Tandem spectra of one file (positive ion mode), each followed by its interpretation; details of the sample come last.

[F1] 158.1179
strong (>30%): 112.112 [C7H14N+ (CH2O2 lost)] 86.096 [C5H12N+ (C3H4O2 lost)] 56.050 [C3H6N+ (C5H10O2 lost)]
medium (5-30%): 158.118 [C8H16NO2+ (precursor)] 130.123 [C7H16NO+ (CO lost)] 102.055 [C4H8NO2+ (C4H8 lost)] 70.065 [C4H8N+ (C4H8O2 lost)] 69.070 [C5H9+ (C3H7NO2 lost)]
weak (<5%): 102.092 83.086 55.055
Call: Likely formula C8H15NO2 ([M+H]+, ion C8H16NO2+). Class: Carboxylic acids and derivatives. Eluted at 433 s.
Candidates for C8H15NO2 [M+H]+, with the chance of each: 0.13 2-(ethenylamino)-4-methylpentanoic acid, C=CNC(CC(C)C)C(=O)O; 0.04 2-methyl-4-(2-methylpropyl)-1,3-oxazolidin-5-one, CC(C)CC1NC(C)OC1=O; 0.83 something else

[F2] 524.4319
strong (>30%): 149.096 [C10H13O+]
medium (5-30%): 443.351 [C29H47O3+ (C2H11NO2 lost)] 425.342 [C29H45O2+ (C2H13NO3 lost)] 189.127 [C13H17O+] 165.091 [C10H13O2+] 127.112 [C8H15O+] 121.101 [C9H13+] 109.101 [C8H13+] 95.086 [C7H11+] 93.070 [C7H9+] 81.070 [C6H9+]
weak (<5%): 407.331 301.215 175.113 151.076 135.117 123.117 119.086 111.080 107.086 [C8H11+] 105.070 104.107 99.080 69.070 [C5H9+] 67.054
Call: Ion formula C31H58NO5+; adduct and structure open. Eluted at 433 s.

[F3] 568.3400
strong (>30%): 184.074 [C5H15NO4P+] 86.096 [C5H12N+]
medium (5-30%): 125.000 [C2H6O4P+] 60.081 [C3H10N+]
weak (<5%): 568.338 [C30H51NO7P+ (precursor)] 149.096 104.107 98.984 71.073
Call: lysophosphatidylcholine; LPC 22:6; C30H50NO7P; [M+H]+. Eluted at 434 s.

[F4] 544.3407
strong (>30%): 184.073 [C5H15NO4P+] 86.096 [C5H12N+]
medium (5-30%): 125.000 [C2H6O4P+] 104.107 [C5H14NO+] 60.081 [C3H10N+]
weak (<5%): 544.340 [C28H51NO7P+ (precursor)] 98.984
Call: LPC 20:4, C28H50NO7P, [M+H]+; lysophosphatidylcholine by its class-specific fragments. Eluted at 434 s.

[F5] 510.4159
strong (>30%): 429.336 [C28H45O3+ (C2H11NO2 lost)] 191.107 [C12H15O2+] 151.075 [C9H11O2+]
medium (5-30%): 205.123 [C13H17O2+] 177.091 [C11H13O2+] 165.091 [C10H13O2+] 149.096 [C10H13O+] 123.117 [C9H15+] 123.081 [C8H11O+] 109.101 [C8H13+] 107.086 [C8H11+] 95.086 [C7H11+] 93.070 [C7H9+] 81.070 [C6H9+] 67.054 [C5H7+] 55.055 [C4H7+]
weak (<5%): 411.324 [C28H43O2+ (C2H13NO3 lost)] 383.714 294.930 147.117 121.101 [C9H13+] 73.960 69.070 [C5H9+] 65.003
Call: Best ion formula, uncertain: C30H56NO5+. Eluted at 435 s.

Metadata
Species: Mus musculus
Mass spectrometer: Q Exactive
Project: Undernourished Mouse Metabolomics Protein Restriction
